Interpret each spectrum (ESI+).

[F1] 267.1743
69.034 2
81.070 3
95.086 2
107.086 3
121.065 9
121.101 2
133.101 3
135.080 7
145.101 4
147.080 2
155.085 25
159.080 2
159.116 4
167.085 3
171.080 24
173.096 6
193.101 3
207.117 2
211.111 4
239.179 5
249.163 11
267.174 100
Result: The ion is C19H23O+. Class: Steroids and steroid derivatives. Elutes at 840 s.
Peak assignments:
267.174 precursor
249.163 C19H21+
239.179 C18H23+
211.111 C15H15O+
207.117 C16H15+
193.101 C15H13+
173.096 C12H13O+
171.080 C12H11O+
167.085 C13H11+
159.116 C12H15+
159.080 C11H11O+
155.085 C12H11+
147.080 C10H11O+
145.101 C11H13+
135.080 C9H11O+
133.101 C10H13+
121.065 C8H9O+
107.086 C8H11+
95.086 C7H11+
81.070 C6H9+
69.034 C4H5O+

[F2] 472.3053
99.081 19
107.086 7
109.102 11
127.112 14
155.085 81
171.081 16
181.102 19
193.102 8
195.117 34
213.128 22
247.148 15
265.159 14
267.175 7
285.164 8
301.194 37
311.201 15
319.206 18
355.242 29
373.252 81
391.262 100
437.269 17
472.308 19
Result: Likely formula C28H38O5 ([M+NH4]+, ion C28H42NO5+). Elutes at 870 s.
Peak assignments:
472.308 precursor
437.269 C28H37O4+
391.262 C27H35O2+
373.252 C27H33O+
355.242 C27H31+
311.201 C21H27O2+
267.175 C19H23O+
265.159 C19H21O+
247.148 C19H19+
213.128 C15H17O+
195.117 C15H15+
193.102 C15H13+
181.102 C14H13+
171.081 C12H11O+
155.085 C12H11+
127.112 C8H15O+
109.102 C8H13+
107.086 C8H11+
99.081 C6H11O+
Ranked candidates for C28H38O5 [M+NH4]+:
0.07 CC(=O)C(C)CC(OC=O)C(C)c1ccc2c(c1)CCC1C2CC2OC23CCCC(O)C13C (in silico)
0.06 withanolide B, CC1=C(C)C(=O)OC(C(C)C2CCC3C4C5OC5C5(O)CC=CC(=O)C5(C)C4CCC23C)C1
0.87 something else

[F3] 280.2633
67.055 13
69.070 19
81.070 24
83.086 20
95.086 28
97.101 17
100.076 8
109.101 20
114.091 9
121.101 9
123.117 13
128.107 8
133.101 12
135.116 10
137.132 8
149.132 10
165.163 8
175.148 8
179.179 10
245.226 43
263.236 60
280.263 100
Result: The ion is C18H34NO+. Elutes at 892 s.
Peak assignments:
280.263 precursor
263.236 C18H31O+
245.226 C18H29+
179.179 C13H23+
165.163 C12H21+
149.132 C11H17+
137.132 C10H17+
135.116 C10H15+
133.101 C10H13+
128.107 C7H14NO+
123.117 C9H15+
114.091 C6H12NO+
109.101 C8H13+
100.076 C5H10NO+
97.101 C7H13+
95.086 C7H11+
83.086 C6H11+
81.070 C6H9+
69.070 C5H9+
67.055 C5H7+

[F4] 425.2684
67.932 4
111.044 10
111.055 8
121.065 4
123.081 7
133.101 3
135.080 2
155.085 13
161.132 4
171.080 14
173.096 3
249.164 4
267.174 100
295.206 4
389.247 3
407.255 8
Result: The ion is C27H37O4+. Class: Steroids and steroid derivatives. Elutes at 896 s.
Peak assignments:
295.206 C21H27O+
267.174 C19H23O+
171.080 C12H11O+
155.085 C12H11+
123.081 C8H11O+
121.065 C8H9O+
111.044 C6H7O2+

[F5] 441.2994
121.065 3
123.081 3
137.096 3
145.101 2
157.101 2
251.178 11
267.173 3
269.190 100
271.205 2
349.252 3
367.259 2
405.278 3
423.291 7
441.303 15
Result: The ion is C28H41O4+. Elutes at 885 s.
Peak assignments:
441.303 precursor
269.190 C19H25O+

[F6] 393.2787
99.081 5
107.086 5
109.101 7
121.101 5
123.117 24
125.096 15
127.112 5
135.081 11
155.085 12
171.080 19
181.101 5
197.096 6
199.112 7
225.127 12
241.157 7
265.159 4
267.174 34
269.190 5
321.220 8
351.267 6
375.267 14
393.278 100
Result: The ion is C27H37O2+. Elutes at 893 s.
Peak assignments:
393.278 precursor
269.190 C19H25O+
267.174 C19H23O+
265.159 C19H21O+
225.127 C16H17O+
199.112 C14H15O+
197.096 C14H13O+
181.101 C14H13+
171.080 C12H11O+
155.085 C12H11+
135.081 C9H11O+
127.112 C8H15O+
125.096 C8H13O+
123.117 C9H15+
109.101 C8H13+
107.086 C8H11+
99.081 C6H11O+

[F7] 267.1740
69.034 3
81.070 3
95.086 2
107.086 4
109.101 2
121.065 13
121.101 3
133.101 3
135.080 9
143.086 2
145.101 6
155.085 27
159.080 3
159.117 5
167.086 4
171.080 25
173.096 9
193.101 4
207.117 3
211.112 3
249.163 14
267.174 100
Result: The ion is C19H23O+. Class: Steroids and steroid derivatives. Elutes at 883 s.
Peak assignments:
267.174 precursor
249.163 C19H21+
211.112 C15H15O+
207.117 C16H15+
193.101 C15H13+
173.096 C12H13O+
171.080 C12H11O+
167.086 C13H11+
159.117 C12H15+
159.080 C11H11O+
155.085 C12H11+
145.101 C11H13+
143.086 C11H11+
135.080 C9H11O+
133.101 C10H13+
121.065 C8H9O+
109.101 C8H13+
107.086 C8H11+
95.086 C7H11+
81.070 C6H9+
69.034 C4H5O+

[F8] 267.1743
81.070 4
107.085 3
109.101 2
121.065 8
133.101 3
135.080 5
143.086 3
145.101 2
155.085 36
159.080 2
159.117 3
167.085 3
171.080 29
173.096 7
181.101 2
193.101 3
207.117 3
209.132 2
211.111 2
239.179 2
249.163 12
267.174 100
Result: The ion is C19H23O+. Elutes at 861 s.
Peak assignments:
267.174 precursor
249.163 C19H21+
239.179 C18H23+
211.111 C15H15O+
209.132 C16H17+
207.117 C16H15+
193.101 C15H13+
181.101 C14H13+
173.096 C12H13O+
171.080 C12H11O+
167.085 C13H11+
159.117 C12H15+
159.080 C11H11O+
155.085 C12H11+
145.101 C11H13+
143.086 C11H11+
135.080 C9H11O+
133.101 C10H13+
121.065 C8H9O+
109.101 C8H13+
107.085 C8H11+
81.070 C6H9+

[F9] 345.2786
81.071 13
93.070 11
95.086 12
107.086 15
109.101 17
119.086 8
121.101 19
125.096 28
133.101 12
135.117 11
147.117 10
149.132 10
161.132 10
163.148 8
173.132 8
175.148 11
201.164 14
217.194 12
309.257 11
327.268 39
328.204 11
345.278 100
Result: The ion is C23H37O2+. Elutes at 875 s.
Peak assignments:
345.278 precursor
327.268 C23H35O+
309.257 C23H33+
201.164 C15H21+
175.148 C13H19+
173.132 C13H17+
163.148 C12H19+
161.132 C12H17+
149.132 C11H17+
147.117 C11H15+
135.117 C10H15+
133.101 C10H13+
125.096 C8H13O+
119.086 C9H11+
109.101 C8H13+
107.086 C8H11+
95.086 C7H11+
93.070 C7H9+
81.071 C6H9+

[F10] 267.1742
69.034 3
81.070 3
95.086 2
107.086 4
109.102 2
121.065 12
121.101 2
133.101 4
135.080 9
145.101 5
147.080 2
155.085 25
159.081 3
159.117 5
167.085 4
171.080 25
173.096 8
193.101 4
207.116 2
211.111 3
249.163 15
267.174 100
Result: The ion is C19H23O+. Elutes at 851 s.
Peak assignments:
267.174 precursor
249.163 C19H21+
211.111 C15H15O+
207.116 C16H15+
193.101 C15H13+
173.096 C12H13O+
171.080 C12H11O+
167.085 C13H11+
159.117 C12H15+
159.081 C11H11O+
155.085 C12H11+
147.080 C10H11O+
145.101 C11H13+
135.080 C9H11O+
133.101 C10H13+
121.065 C8H9O+
109.102 C8H13+
107.086 C8H11+
95.086 C7H11+
81.070 C6H9+
69.034 C4H5O+

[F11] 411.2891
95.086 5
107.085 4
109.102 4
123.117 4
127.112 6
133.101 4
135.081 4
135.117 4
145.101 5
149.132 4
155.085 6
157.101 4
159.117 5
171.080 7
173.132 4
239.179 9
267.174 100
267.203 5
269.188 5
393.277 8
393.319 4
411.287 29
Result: The ion is C27H39O3+. Elutes at 856 s.
Peak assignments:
411.287 precursor
267.174 C19H23O+
239.179 C18H23+
173.132 C13H17+
171.080 C12H11O+
159.117 C12H15+
157.101 C12H13+
155.085 C12H11+
145.101 C11H13+
135.117 C10H15+
135.081 C9H11O+
133.101 C10H13+
127.112 C8H15O+
123.117 C9H15+
109.102 C8H13+
95.086 C7H11+

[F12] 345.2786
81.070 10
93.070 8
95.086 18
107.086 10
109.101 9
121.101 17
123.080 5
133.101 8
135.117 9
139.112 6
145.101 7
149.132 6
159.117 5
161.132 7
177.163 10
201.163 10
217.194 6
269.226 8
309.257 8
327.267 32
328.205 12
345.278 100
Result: The ion is C23H37O2+. Elutes at 844 s.
Peak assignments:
345.278 precursor
327.267 C23H35O+
309.257 C23H33+
269.226 C20H29+
201.163 C15H21+
177.163 C13H21+
161.132 C12H17+
159.117 C12H15+
149.132 C11H17+
145.101 C11H13+
139.112 C9H15O+
135.117 C10H15+
133.101 C10H13+
123.080 C8H11O+
109.101 C8H13+
107.086 C8H11+
95.086 C7H11+
93.070 C7H9+
81.070 C6H9+

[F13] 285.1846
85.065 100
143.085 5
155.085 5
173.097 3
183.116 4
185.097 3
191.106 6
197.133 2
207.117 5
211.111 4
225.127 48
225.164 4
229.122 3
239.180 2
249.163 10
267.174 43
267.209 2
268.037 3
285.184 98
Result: The ion is C19H25O2+. Elutes at 864 s.
Peak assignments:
285.184 precursor
267.174 C19H23O+
249.163 C19H21+
225.127 C16H17O+
207.117 C16H15+
191.106 C12H15O2+
155.085 C12H11+
143.085 C11H11+
85.065 C5H9O+

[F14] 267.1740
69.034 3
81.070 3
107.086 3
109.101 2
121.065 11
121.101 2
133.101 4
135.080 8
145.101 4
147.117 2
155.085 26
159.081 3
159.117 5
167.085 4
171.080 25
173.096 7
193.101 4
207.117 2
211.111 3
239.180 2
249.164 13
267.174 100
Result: The ion is C19H23O+. Class: Steroids and steroid derivatives. Elutes at 872 s.
Peak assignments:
267.174 precursor
249.164 C19H21+
239.180 C18H23+
211.111 C15H15O+
207.117 C16H15+
193.101 C15H13+
173.096 C12H13O+
171.080 C12H11O+
167.085 C13H11+
159.117 C12H15+
159.081 C11H11O+
155.085 C12H11+
147.117 C11H15+
145.101 C11H13+
135.080 C9H11O+
133.101 C10H13+
121.065 C8H9O+
109.101 C8H13+
107.086 C8H11+
81.070 C6H9+
69.034 C4H5O+

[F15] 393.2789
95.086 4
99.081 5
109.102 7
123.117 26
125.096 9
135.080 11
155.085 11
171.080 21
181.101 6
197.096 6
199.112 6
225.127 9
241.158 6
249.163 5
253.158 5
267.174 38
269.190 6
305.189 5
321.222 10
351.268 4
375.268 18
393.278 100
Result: The ion is C27H37O2+. Elutes at 878 s.
Peak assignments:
393.278 precursor
375.268 C27H35O+
351.268 C25H35O+
321.222 C23H29O+
305.189 C22H25O+
269.190 C19H25O+
267.174 C19H23O+
249.163 C19H21+
241.158 C17H21O+
225.127 C16H17O+
199.112 C14H15O+
197.096 C14H13O+
181.101 C14H13+
171.080 C12H11O+
155.085 C12H11+
135.080 C9H11O+
125.096 C8H13O+
123.117 C9H15+
109.102 C8H13+
99.081 C6H11O+
95.086 C7H11+

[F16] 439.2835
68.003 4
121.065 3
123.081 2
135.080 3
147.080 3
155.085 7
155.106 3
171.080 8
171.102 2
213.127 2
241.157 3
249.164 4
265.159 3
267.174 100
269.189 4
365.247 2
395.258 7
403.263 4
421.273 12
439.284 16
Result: The ion is C28H39O4+. Elutes at 852 s.
Peak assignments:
439.284 precursor
421.273 C28H37O3+
403.263 C28H35O2+
395.258 C26H35O3+
267.174 C19H23O+
171.080 C12H11O+
155.085 C12H11+

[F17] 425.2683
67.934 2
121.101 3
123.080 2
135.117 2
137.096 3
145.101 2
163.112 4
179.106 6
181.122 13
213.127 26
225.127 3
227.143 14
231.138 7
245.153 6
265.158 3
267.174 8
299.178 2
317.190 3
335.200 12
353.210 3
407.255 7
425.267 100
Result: The ion is C27H37O4+. Elutes at 859 s.
Peak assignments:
425.267 precursor
335.200 C23H27O2+
267.174 C19H23O+
265.158 C19H21O+
245.153 C16H21O2+
231.138 C15H19O2+
227.143 C16H19O+
225.127 C16H17O+
213.127 C15H17O+
181.122 C11H17O2+
179.106 C11H15O2+
163.112 C11H15O+
145.101 C11H13+
137.096 C9H13O+
135.117 C10H15+
123.080 C8H11O+

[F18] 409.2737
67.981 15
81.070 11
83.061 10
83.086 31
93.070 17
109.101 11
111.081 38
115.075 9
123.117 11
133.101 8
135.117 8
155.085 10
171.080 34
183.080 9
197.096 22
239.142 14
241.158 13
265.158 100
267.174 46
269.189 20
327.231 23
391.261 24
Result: The ion is C27H37O3+. Elutes at 845 s.
Peak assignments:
327.231 C22H31O2+
267.174 C19H23O+
265.158 C19H21O+
241.158 C17H21O+
197.096 C14H13O+
183.080 C13H11O+
171.080 C12H11O+
155.085 C12H11+
135.117 C10H15+
133.101 C10H13+
123.117 C9H15+
115.075 C6H11O2+
111.081 C7H11O+
109.101 C8H13+
93.070 C7H9+
83.086 C6H11+
81.070 C6H9+

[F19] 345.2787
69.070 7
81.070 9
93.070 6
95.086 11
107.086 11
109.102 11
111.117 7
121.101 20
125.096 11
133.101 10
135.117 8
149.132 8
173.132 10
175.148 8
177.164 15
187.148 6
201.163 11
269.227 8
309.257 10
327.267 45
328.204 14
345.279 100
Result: The ion is C23H37O2+. Elutes at 887 s.
Peak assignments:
345.279 precursor
327.267 C23H35O+
309.257 C23H33+
269.227 C20H29+
201.163 C15H21+
187.148 C14H19+
177.164 C13H21+
175.148 C13H19+
173.132 C13H17+
149.132 C11H17+
135.117 C10H15+
133.101 C10H13+
125.096 C8H13O+
111.117 C8H15+
109.102 C8H13+
107.086 C8H11+
95.086 C7H11+
93.070 C7H9+
81.070 C6H9+
69.070 C5H9+

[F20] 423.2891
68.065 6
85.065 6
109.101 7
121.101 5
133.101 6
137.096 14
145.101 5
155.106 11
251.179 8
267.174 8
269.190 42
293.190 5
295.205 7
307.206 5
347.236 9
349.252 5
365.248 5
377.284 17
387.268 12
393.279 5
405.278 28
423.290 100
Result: The ion is C28H39O3+. Elutes at 884 s.
Peak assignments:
423.290 precursor
405.278 C28H37O2+
393.279 C27H37O2+
387.268 C28H35O+
377.284 C27H37O+
365.248 C25H33O2+
349.252 C25H33O+
347.236 C25H31O+
307.206 C22H27O+
295.205 C21H27O+
293.190 C21H25O+
269.190 C19H25O+
267.174 C19H23O+
251.179 C19H23+
155.106 C9H15O2+
145.101 C11H13+
137.096 C9H13O+
133.101 C10H13+
109.101 C8H13+
85.065 C5H9O+

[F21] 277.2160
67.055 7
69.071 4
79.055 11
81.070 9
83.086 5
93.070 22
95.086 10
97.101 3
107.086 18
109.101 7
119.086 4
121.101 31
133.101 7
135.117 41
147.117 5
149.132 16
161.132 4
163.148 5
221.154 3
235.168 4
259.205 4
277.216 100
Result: The ion is C18H29O2+. Elutes at 868 s.
Peak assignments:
277.216 precursor
259.205 C18H27O+
221.154 C14H21O2+
163.148 C12H19+
161.132 C12H17+
149.132 C11H17+
147.117 C11H15+
135.117 C10H15+
133.101 C10H13+
119.086 C9H11+
109.101 C8H13+
107.086 C8H11+
97.101 C7H13+
95.086 C7H11+
93.070 C7H9+
83.086 C6H11+
81.070 C6H9+
79.055 C6H7+
69.071 C5H9+
67.055 C5H7+

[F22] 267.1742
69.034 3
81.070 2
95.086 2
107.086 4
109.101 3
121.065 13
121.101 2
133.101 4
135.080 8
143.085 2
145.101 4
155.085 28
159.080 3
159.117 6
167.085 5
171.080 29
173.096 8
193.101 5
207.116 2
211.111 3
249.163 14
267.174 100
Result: The ion is C19H23O+. Elutes at 894 s.
Peak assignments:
267.174 precursor
249.163 C19H21+
211.111 C15H15O+
207.116 C16H15+
193.101 C15H13+
173.096 C12H13O+
171.080 C12H11O+
167.085 C13H11+
159.117 C12H15+
159.080 C11H11O+
155.085 C12H11+
145.101 C11H13+
143.085 C11H11+
135.080 C9H11O+
133.101 C10H13+
121.065 C8H9O+
109.101 C8H13+
107.086 C8H11+
95.086 C7H11+
81.070 C6H9+
69.034 C4H5O+

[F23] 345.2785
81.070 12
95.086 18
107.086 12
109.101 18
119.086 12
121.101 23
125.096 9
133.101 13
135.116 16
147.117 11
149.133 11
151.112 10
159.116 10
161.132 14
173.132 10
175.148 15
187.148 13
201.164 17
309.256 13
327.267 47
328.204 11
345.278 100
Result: The ion is C23H37O2+. Elutes at 859 s.
Peak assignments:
345.278 precursor
327.267 C23H35O+
201.164 C15H21+
187.148 C14H19+
175.148 C13H19+
173.132 C13H17+
161.132 C12H17+
159.116 C12H15+
151.112 C10H15O+
149.133 C11H17+
147.117 C11H15+
135.116 C10H15+
133.101 C10H13+
125.096 C8H13O+
119.086 C9H11+
109.101 C8H13+
107.086 C8H11+
95.086 C7H11+
81.070 C6H9+

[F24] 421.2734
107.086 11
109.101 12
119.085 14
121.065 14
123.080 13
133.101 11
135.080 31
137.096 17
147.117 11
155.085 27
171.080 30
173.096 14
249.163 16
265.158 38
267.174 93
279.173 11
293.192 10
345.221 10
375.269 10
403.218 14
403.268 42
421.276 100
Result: The ion is C28H37O3+. Class: Steroids and steroid derivatives. Elutes at 858 s.
Peak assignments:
421.276 precursor
375.269 C27H35O+
345.221 C25H29O+
267.174 C19H23O+
265.158 C19H21O+
249.163 C19H21+
173.096 C12H13O+
171.080 C12H11O+
155.085 C12H11+
147.117 C11H15+
137.096 C9H13O+
135.080 C9H11O+
133.101 C10H13+
123.080 C8H11O+
121.065 C8H9O+
119.085 C9H11+
109.101 C8H13+
107.086 C8H11+

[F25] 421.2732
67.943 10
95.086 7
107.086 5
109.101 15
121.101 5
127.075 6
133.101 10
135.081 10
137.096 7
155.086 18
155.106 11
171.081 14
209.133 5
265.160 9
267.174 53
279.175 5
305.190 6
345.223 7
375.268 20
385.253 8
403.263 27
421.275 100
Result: The ion is C28H37O3+. Class: Steroids and steroid derivatives. Elutes at 878 s.
Peak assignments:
421.275 precursor
403.263 C28H35O2+
385.253 C28H33O+
375.268 C27H35O+
305.190 C22H25O+
279.175 C20H23O+
267.174 C19H23O+
265.160 C19H21O+
209.133 C16H17+
171.081 C12H11O+
155.106 C9H15O2+
155.086 C12H11+
137.096 C9H13O+
135.081 C9H11O+
133.101 C10H13+
127.075 C7H11O2+
109.101 C8H13+
107.086 C8H11+
95.086 C7H11+

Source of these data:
Organism or sample type: Solanum capsicoides
Mass spectrometer: Q Exactive Plus
Study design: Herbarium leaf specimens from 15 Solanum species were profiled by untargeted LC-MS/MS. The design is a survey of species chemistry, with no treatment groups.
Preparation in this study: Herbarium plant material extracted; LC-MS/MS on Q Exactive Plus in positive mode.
Sample: material: herbarium plant specimen; method: positive mode, Q Exactive Plus
Data set: RFA Herbarium Solanum samples 2018
